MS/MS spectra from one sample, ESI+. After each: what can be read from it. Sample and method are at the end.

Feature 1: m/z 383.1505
strong (>30%): 321.112 [C20H17O4+] 322.121 337.145 [C21H21O4+] 365.139 [C22H21O5+] 369.134 [C21H21O6+]
medium (5-30%): 97.990 110.071 118.061 134.931 179.085 [C14H11+] 182.155 192.178 197.995 205.066 217.077 219.093 233.104 233.155 245.119 [C15H17O3+] 257.107 272.125 279.158 297.117 312.378 313.204 322.153 323.127 335.123 336.136 338.148 339.122 [C20H19O5+] 349.104 [C21H17O5+] 352.130 366.143 367.147 383.149 [C22H23O6+ (precursor)]
Annotation: The ion is best explained as C22H23O6+. Eluted at 4.6 min.

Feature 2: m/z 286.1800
strong (>30%): 172.075 [C11H10NO+]
medium (5-30%): 79.054 [C6H7+] 91.059 103.053 [C8H7+] 119.087 [C9H11+] 121.069 132.079 [C9H10N+] 148.128 152.807 159.068 159.090 160.076 [C10H10NO+] 160.124 161.081 164.073 169.088 173.079 173.103 174.164 175.059 184.070 200.067 202.085 [C12H12NO2+] 202.105 210.088 225.051 232.109 262.106 286.179 [C18H24NO2+ (precursor)]
weak (<5%): 95.083 111.057 128.048 158.061 163.124 186.093 198.093
Annotation: C18H24NO2+; most likely C18H23NO2 as [M+H]+. No structure assigned. Eluted at 5.0 min.
Possible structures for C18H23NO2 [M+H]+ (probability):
CC(=O)CCCCCCCc1cc(=O)c2ccccc2[nH]1, p=10%
not listed, p=90%

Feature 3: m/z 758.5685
strong (>30%): 184.075 [C12H10NO+]
medium (5-30%): 133.988 135.001 145.105 185.072 219.149 249.178 262.087 274.014 322.060 335.919 356.057 372.116 380.162 389.203 412.289 435.052 436.995 437.198 437.306 438.204 451.698 463.844 467.976 488.687 538.086 552.793 554.973 555.217 584.805 610.030 616.873 655.261 658.905 688.039 743.346
Annotation: Level 3: PC 34:2 | C42H80NO8P | [M+H]+. Sum composition; the individual chains are not resolved. Eluted at 6.2 min.

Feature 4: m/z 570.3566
strong (>30%): 184.074 [C12H10NO+]
medium (5-30%): 91.055 [C7H7+] 104.108 [C5H14NO+] 124.999 [C2H6O4P+] 140.073 148.969 175.078 176.066 185.079 218.041 [C4H13NO7P+] 219.052 223.122 241.031 242.883 260.166 264.273 284.152 313.155 [C16H26O4P+] 317.089 317.206 323.203 349.108 371.216 [C16H36O7P+] 388.298 426.845 433.350 443.389 462.288 476.218 493.276 502.365 509.245 527.324 567.254 568.221 570.351 [C30H53NO7P+ (precursor)]
Annotation: lysophosphatidylcholine; LPC 22:5; C30H52NO7P; [M+H]+. Eluted at 6.8 min.

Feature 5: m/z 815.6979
strong (>30%): 184.074
medium (5-30%): 107.999 125.000 [C2H6O4P+] 133.088 145.949 185.082 187.090 276.812 279.979 313.278 418.228 477.216 491.350 [C26H52O6P+] 497.139 526.279 527.288 667.255 782.570
weak (<5%): 103.122 [C5H15N2+] 168.079 168.167 175.136 186.085 253.138 315.940 326.895 393.439 399.177 442.206 467.242 592.330 598.198 611.382 633.597 674.618 [C40H85NO4P+] 717.364
Annotation: SM 42:1;O2, C47H95N2O6P, [M+H]+; sphingomyelin by its class-specific fragments. Sum composition; the individual chains are not resolved. Eluted at 7.2 min.

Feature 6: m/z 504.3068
strong (>30%): 341.304 [C21H41O3+] 443.256 [C21H41NaO6P+] 461.264 [C21H43NaO7P+] 462.270
medium (5-30%): 95.085 [C7H11+] 115.071 120.965 135.118 136.933 140.073 153.128 [C10H17O+] 176.993 184.074 195.002 [C3H9NaO6P+] 251.146 285.284 286.300 295.953 300.884 308.026 308.958 317.142 342.305 344.144 363.284 [C21H40NaO3+] 364.289 381.296 [C21H42NaO4+] 386.259 398.283 452.209 459.208 461.324 462.399 463.275 464.778 504.306 [C23H48NNaO7P+ (precursor)]
Annotation: Ion formula C23H48NNaO7P+; adduct and structure open. Class: Glycerophospholipids. Eluted at 7.4 min.

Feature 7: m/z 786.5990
strong (>30%): 184.073 [C5H15NO4P+] 185.075
medium (5-30%): 56.981 89.060 121.132 124.073 147.183 171.089 183.790 204.091 238.918 264.280 273.031 313.277 407.086 440.163 445.272 [C23H42O6P+] 446.260 469.517 476.343 490.335 571.228 577.502 578.530 [C33H73NO4P+] 590.530 603.532 [C39H71O4+] 605.551 [C39H73O4+] 606.544 [C38H72NO4+] 647.595 [C42H79O4+] 701.452 719.099 725.568 769.511 770.476 782.571 786.592 [C44H85NO8P+ (precursor)]
Annotation: Lipid: PC 36:2 (C44H84NO8P, [M+H]+). Eluted at 7.6 min.

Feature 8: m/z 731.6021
strong (>30%): 184.074
medium (5-30%): 56.944 86.099 89.064 97.114 128.068 133.081 137.129 149.136 169.119 177.109 185.076 186.076 206.909 274.962 287.044 308.290 315.180 322.245 323.238 [C23H31O+] 333.239 337.264 339.294 343.215 369.325 388.070 403.033 442.254 517.518 522.213 547.501 576.527 589.509 592.439 592.536 [C34H75NO4P+] 633.578
Annotation: sphingomyelin; SM 36:1;O2; C41H83N2O6P; [M+H]+. Eluted at 8.0 min.

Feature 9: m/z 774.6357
strong (>30%): 184.072 [C5H15NO4P+] 264.269 [C18H34N+]
medium (5-30%): 71.980 97.106 105.108 107.086 [C8H11+] 124.999 [C2H6O4P+] 138.134 163.114 163.152 195.001 205.106 265.276 291.094 322.150 332.290 339.286 [C21H39O3+] 355.286 379.283 [C23H39O4+] 387.284 392.284 393.292 419.232 510.376 551.481 562.577 575.560 576.573 577.528 602.498 614.507 633.590 [C38H82O4P+] 634.583 [C37H81NO4P+] 771.521 772.503 774.643 [C44H89NO7P+ (precursor)]
Annotation: ether phosphatidylcholine; PC O-36:1; C44H88NO7P; [M+H]+. Eluted at 8.1 min.

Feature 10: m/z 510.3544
strong (>30%): 369.334 [C23H45O3+] 370.339 508.545
medium (5-30%): 88.074 [C4H10NO+] 95.085 [C7H11+] 96.086 98.987 99.081 [C6H11O+] 113.128 127.006 151.147 [C11H19+] 155.010 [C3H8O5P+] 159.004 [C2H8O6P+] 162.047 173.024 184.072 [C5H15NO4P+] 198.046 210.089 211.082 212.096 216.060 241.157 242.093 [C11H17NO3P+] 256.275 258.277 [C16H36NO+] 295.296 [C20H39O+] 313.302 338.337 339.334 339.361 [C23H47O+] 367.330 368.970 369.382 384.850 394.351 448.282 [C22H43NO6P+]
Annotation: Best ion formula, uncertain: C25H53NO7P+. Eluted at 8.1 min.

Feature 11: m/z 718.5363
strong (>30%): 184.073 [C5H15NO4P+] 575.507 576.502 577.517 [C37H69O4+] 578.522
medium (5-30%): 77.948 83.086 [C6H11+] 90.042 95.083 111.118 [C8H15+] 123.116 [C9H15+] 147.116 [C11H15+] 151.146 [C11H19+] 162.053 163.147 [C12H19+] 171.139 [C10H19O2+] 184.105 185.074 205.154 237.218 [C16H29O+] 239.235 [C16H31O+] 240.234 255.982 265.248 282.280 [C18H36NO+] 308.295 [C20H38NO+] 314.291 323.204 360.164 382.941 383.322 568.660 575.578 580.538 601.472 [C38H66O3P+] 605.548
Annotation: Ion formula C39H77NO8P+; adduct and structure open. Eluted at 8.1 min.

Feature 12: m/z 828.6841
strong (>30%): 184.074
medium (5-30%): 79.972 85.100 [C6H13+] 92.934 166.062 [C5H13NO3P+] 168.032 175.799 184.107 [C6H19NO3P+] 185.076 185.131 [C14H17+] 204.090 207.006 230.139 [C11H20NO4+] 264.268 [C18H34N+] 282.271 319.738 369.688 481.253 497.286 519.257 578.510 [C36H68NO4+] 627.527 628.580 [C38H79NO3P+] 630.612 648.621 652.648 689.651 [C42H90O4P+] 690.657 757.542 796.447 811.672
weak (<5%): 103.120 261.090 557.852 642.612 [C43H80NO2+] 770.608 [C44H85NO7P+]
Annotation: [M+H]+ of PC O-40:2, C48H94NO7P (rule-based lipid annotation). Eluted at 8.3 min.

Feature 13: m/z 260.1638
strong (>30%): 146.061 [C9H8NO+] 147.066 175.062 188.071 [C11H10NO2+] 260.164 [C16H22NO2+ (precursor)]
medium (5-30%): 91.051 95.085 [C7H11+] 105.069 [C8H9+] 107.061 118.064 [C8H8N+] 119.071 128.989 130.064 [C9H8N+] 136.060 142.077 146.105 148.070 148.094 158.058 [C10H8NO+] 160.075 [C10H10NO+] 161.044 162.066 164.111 172.073 174.056 [C10H8NO2+] 175.109 176.065 177.066 185.102 186.056 200.109 201.111 204.105 214.119 216.125 258.148
Annotation: C16H22NO2+; most likely C16H21NO2 as [M+H]+. No structure assigned. Class: Quinolines and derivatives. Eluted at 8.7 min.
Possible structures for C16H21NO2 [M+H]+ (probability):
2-heptyl-3-hydroxy-4(1H)-Quinolone, CCCCCCCc1nc2ccccc2c(O)c1O, p=21%
not listed, p=79%

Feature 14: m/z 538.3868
strong (>30%): 284.294 [C18H38NO+] 397.368 [C25H49O3+] 536.577
medium (5-30%): 97.096 130.121 135.127 137.131 [C10H17+] 158.153 [C9H20NO+] 166.093 180.017 186.188 203.098 226.077 256.262 [C16H34NO+] 261.222 [C18H29O+] 266.280 269.051 270.315 [C18H40N+] 283.261 [C18H35O2+] 285.294 305.324 321.201 341.340 [C22H45O2+] 363.239 366.373 [C24H48NO+] 397.327 [C24H45O4+] 398.371 399.243 438.234 470.375 504.509 515.693 522.530 536.344 536.404 538.381 [C27H57NO7P+ (precursor)]
Annotation: [M+H]+ of LPE 22:0, C27H56NO7P (rule-based lipid annotation). Eluted at 8.9 min.

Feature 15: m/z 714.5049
strong (>30%): 184.073 [C5H15NO4P+] 575.499 [C37H67O4+] 577.517 [C37H69O4+]
medium (5-30%): 94.076 109.099 117.067 125.002 147.115 [C11H15+] 148.104 200.810 205.209 229.157 [C16H21O+] 239.239 243.209 [C18H27+] 245.215 247.252 265.251 [C18H33O+] 282.276 [C18H36NO+] 317.245 [C21H33O2+] 335.256 [C21H35O3+] 339.278 343.282 [C20H39O4+] 426.323 429.321 527.340 551.509 573.489 [C37H65O4+] 574.492 575.698 576.524 578.527 615.478 655.478 656.474 700.242 714.506 [C39H73NO8P+ (precursor)]
Annotation: Ion formula C39H73NO8P+; adduct and structure open. Eluted at 9.6 min.

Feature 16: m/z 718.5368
strong (>30%): 184.074 264.273 577.514 [C37H69O4+] 578.523 [C33H73NO4P+]
medium (5-30%): 109.099 [C8H13+] 111.118 [C8H15+] 121.103 135.117 [C10H15+] 147.055 149.126 151.104 184.094 190.024 195.007 254.264 282.288 283.271 308.289 338.258 339.290 [C21H39O3+] 351.212 362.314 390.328 436.994 518.500 519.520 537.506 [C38H65O+] 575.502 [C37H67O4+] 576.500 579.522 605.555 655.433 661.391 716.520 716.791 718.541 [C39H77NO8P+ (precursor)]
Annotation: Ion formula C39H77NO8P+; adduct and structure open. Eluted at 10.7 min.

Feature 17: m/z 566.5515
strong (>30%): 264.269 [C18H34N+]
medium (5-30%): 236.236 [C16H30N+] 252.271 265.275 281.294 282.278 [C18H36NO+] 283.282 284.293 [C18H38NO+] 310.314 564.621
weak (<5%): 86.095 95.086 [C7H11+] 233.207 263.140 264.707 268.276 286.176 327.966 560.763 564.351
Annotation: Head-group and chain ions give ceramide: Cer 18:1;O2/18:0, C36H71NO3, [M+H]+. Eluted at 11.0 min.

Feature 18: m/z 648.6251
strong (>30%): 264.267 [C18H34N+] 265.269 282.280 [C18H36NO+]
medium (5-30%): 80.947 111.052 136.120 152.004 178.991 212.794 231.167 242.925 252.272 253.276 266.263 282.315 [C19H40N+] 283.280 283.318 284.301 309.194 318.991 336.364 [C23H46N+] 351.356 378.298 382.368 [C24H48NO2+] 422.149 445.137 449.443 582.593 [C41H76N+] 583.030 588.538 612.583 634.607 [C41H80NO3+] 645.553 646.166 646.605 646.641
Annotation: ceramide; Cer 18:1;O2/24:1; C42H81NO3; [M+H]+. Eluted at 12.8 min.

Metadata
Species named by the depositors: Homo sapiens
Instrument: maXis
Preparation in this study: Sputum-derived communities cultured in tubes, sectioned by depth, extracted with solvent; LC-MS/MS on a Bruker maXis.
Material: sputum culture section
Treatment: untreated
Dataset: 3D WinCF Tubes
MassIVE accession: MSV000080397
